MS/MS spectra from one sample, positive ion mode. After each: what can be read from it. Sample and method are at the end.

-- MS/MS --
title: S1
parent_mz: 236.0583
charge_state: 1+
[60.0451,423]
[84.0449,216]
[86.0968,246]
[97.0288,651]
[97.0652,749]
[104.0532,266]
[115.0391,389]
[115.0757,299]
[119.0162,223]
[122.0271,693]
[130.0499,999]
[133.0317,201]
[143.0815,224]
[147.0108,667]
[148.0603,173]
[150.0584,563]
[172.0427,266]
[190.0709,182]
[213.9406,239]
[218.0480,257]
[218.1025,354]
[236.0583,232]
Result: C8H14NO5S+; most likely C8H13NO5S as [M+H]+. No structure assigned. Class: Carboxylic acids and derivatives. Eluted at 20 s.
Peak assignments: m/z 60.0451 C2H6NO+ | m/z 84.0449 C4H6NO+ | m/z 86.0968 C5H12N+ | m/z 97.0288 C5H5O2+ | m/z 97.0652 C6H9O+ | m/z 104.0532 C4H10NS+ | m/z 115.0391 C5H7O3+ | m/z 115.0757 C6H11O2+ | m/z 119.0162 C4H7O2S+ | m/z 122.0271 C3H8NO2S+ | m/z 130.0499 C5H8NO3+ | m/z 133.0317 C5H9O2S+ | m/z 147.0108 C5H7O3S+ (C3H7NO2 lost) | m/z 148.0603 C5H10NO4+ (C3H4OS lost) | m/z 150.0584 C5H12NO2S+ (C3H2O3 lost) | m/z 172.0427 C7H10NO2S+ (CH2O2 + H2O lost) | m/z 190.0709 C7H12NO5+ (CH2S lost) | m/z 218.0480 C8H12NO4S+ (H2O lost) | m/z 236.0583 precursor

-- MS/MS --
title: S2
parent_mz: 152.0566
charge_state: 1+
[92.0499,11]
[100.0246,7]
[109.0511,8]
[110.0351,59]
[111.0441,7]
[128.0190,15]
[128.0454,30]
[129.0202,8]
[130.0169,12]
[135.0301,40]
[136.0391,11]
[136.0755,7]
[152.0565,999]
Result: Composition C5H6N5O+; not identified further. Class: Imidazopyrimidines. Eluted at 21 s.
Peak assignments: m/z 109.0511 C4H5N4+ (HNCO lost) | m/z 110.0351 C4H4N3O+ (CH2N2 lost) | m/z 135.0301 C5H3N4O+ (NH3 lost) | m/z 136.0391 C5H4N4O+• | m/z 152.0565 precursor

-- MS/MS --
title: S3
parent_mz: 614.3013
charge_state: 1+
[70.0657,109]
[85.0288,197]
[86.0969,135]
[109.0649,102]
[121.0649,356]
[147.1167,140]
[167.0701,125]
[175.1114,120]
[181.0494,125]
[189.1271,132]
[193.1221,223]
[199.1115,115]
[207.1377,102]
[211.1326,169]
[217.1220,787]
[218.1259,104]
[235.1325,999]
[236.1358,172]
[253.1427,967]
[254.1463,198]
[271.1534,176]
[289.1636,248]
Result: C26H48NO15+; most likely C26H44O15 as [M+NH4]+. No structure assigned. Class: Fatty Acyls. Eluted at 164 s.
Peak assignments: m/z 85.0288 C4H5O2+ | m/z 109.0649 C7H9O+ | m/z 121.0649 C8H9O+ | m/z 147.1167 C11H15+ | m/z 167.0701 C9H11O3+ | m/z 175.1114 C12H15O+ | m/z 181.0494 C9H9O4+ | m/z 189.1271 C13H17O+ | m/z 193.1221 C12H17O2+ | m/z 199.1115 C14H15O+ | m/z 207.1377 C13H19O2+ | m/z 211.1326 C12H19O3+ | m/z 217.1220 C14H17O2+ | m/z 235.1325 C14H19O3+ | m/z 271.1534 C14H23O5+

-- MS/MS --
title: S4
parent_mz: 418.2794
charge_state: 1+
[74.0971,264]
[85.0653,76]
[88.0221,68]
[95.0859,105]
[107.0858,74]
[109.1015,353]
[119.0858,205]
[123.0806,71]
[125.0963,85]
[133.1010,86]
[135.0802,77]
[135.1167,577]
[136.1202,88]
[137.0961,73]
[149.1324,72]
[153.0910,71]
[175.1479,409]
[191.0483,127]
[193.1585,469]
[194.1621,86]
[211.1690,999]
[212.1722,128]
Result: Composition C21H40NO7+; not identified further. Eluted at 179 s.
Peak assignments: m/z 85.0653 C5H9O+ | m/z 95.0859 C7H11+ | m/z 107.0858 C8H11+ | m/z 109.1015 C8H13+ | m/z 119.0858 C9H11+ | m/z 123.0806 C8H11O+ | m/z 125.0963 C8H13O+ | m/z 133.1010 C10H13+ | m/z 135.0802 C9H11O+ | m/z 135.1167 C10H15+ | m/z 137.0961 C9H13O+ | m/z 149.1324 C11H17+ | m/z 153.0910 C9H13O2+ | m/z 175.1479 C13H19+ | m/z 193.1585 C13H21O+ | m/z 211.1690 C13H23O2+

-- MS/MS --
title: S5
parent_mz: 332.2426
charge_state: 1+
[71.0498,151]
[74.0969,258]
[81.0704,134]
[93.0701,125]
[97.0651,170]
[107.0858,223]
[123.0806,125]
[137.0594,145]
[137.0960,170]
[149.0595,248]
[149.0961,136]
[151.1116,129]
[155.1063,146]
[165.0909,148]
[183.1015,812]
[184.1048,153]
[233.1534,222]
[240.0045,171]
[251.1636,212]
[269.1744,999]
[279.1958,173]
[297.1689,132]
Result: Composition C17H34NO5+; not identified further. Eluted at 201 s.
Peak assignments: m/z 71.0498 C4H7O+ | m/z 81.0704 C6H9+ | m/z 93.0701 C7H9+ | m/z 97.0651 C6H9O+ | m/z 107.0858 C8H11+ | m/z 123.0806 C8H11O+ | m/z 137.0594 C8H9O2+ | m/z 137.0960 C9H13O+ | m/z 149.0595 C9H9O2+ | m/z 149.0961 C10H13O+ | m/z 151.1116 C10H15O+ | m/z 155.1063 C9H15O2+ | m/z 165.0909 C10H13O2+ | m/z 233.1534 C15H21O2+ (C2H13NO3 lost) | m/z 251.1636 C15H23O3+ (C2H11NO2 lost) | m/z 269.1744 C15H25O4+ (C2H9NO lost) | m/z 279.1958 C17H27O3+ (2 H2O + NH3 lost)

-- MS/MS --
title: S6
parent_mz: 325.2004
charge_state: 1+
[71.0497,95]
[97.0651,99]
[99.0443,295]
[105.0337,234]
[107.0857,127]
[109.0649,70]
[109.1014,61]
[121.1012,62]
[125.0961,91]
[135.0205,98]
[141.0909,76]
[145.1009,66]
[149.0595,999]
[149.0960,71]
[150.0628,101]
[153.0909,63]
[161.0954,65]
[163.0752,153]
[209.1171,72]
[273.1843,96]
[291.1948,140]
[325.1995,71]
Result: C18H29O5+; most likely C18H28O5 as [M+H]+. No structure assigned. Eluted at 238 s.
Possible structures for C18H28O5 [M+H]+ (probability): 2-[2-[2-(2-methylbutoxy)ethoxy]ethoxy]ethyl benzoate, CCC(C)COCCOCCOCCOC(=O)c1ccccc1: 10% | 2-[2-(2-pentoxyethoxy)ethoxy]ethyl benzoate, CCCCCOCCOCCOCCOC(=O)c1ccccc1: 4% | not listed: 86%
Peak assignments: m/z 71.0497 C4H7O+ | m/z 97.0651 C6H9O+ | m/z 99.0443 C5H7O2+ | m/z 105.0337 C7H5O+ | m/z 107.0857 C8H11+ | m/z 109.0649 C7H9O+ | m/z 109.1014 C8H13+ | m/z 121.1012 C9H13+ | m/z 125.0961 C8H13O+ | m/z 141.0909 C8H13O2+ | m/z 145.1009 C11H13+ | m/z 149.0595 C9H9O2+ | m/z 149.0960 C10H13O+ | m/z 153.0909 C9H13O2+ | m/z 161.0954 C11H13O+ | m/z 163.0752 C10H11O2+ | m/z 209.1171 C12H17O3+ | m/z 325.1995 precursor

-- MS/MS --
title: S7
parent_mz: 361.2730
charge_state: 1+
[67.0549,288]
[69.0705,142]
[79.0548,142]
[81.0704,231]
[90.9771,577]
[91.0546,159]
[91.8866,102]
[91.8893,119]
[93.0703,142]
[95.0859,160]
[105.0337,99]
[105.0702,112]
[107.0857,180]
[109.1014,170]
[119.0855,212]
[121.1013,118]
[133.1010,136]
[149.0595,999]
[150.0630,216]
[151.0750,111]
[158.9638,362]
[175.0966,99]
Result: Composition C23H37O3+; not identified further. Eluted at 300 s.
Peak assignments: m/z 67.0549 C5H7+ | m/z 69.0705 C5H9+ | m/z 79.0548 C6H7+ | m/z 81.0704 C6H9+ | m/z 91.0546 C7H7+ | m/z 93.0703 C7H9+ | m/z 95.0859 C7H11+ | m/z 105.0337 C7H5O+ | m/z 105.0702 C8H9+ | m/z 107.0857 C8H11+ | m/z 109.1014 C8H13+ | m/z 119.0855 C9H11+ | m/z 121.1013 C9H13+ | m/z 133.1010 C10H13+ | m/z 149.0595 C9H9O2+ | m/z 151.0750 C9H11O2+

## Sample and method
Organism or sample type: Homo sapiens
MS platform: Q Exactive
Study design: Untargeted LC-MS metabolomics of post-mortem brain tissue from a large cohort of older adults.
Material: brain tissue
Dataset: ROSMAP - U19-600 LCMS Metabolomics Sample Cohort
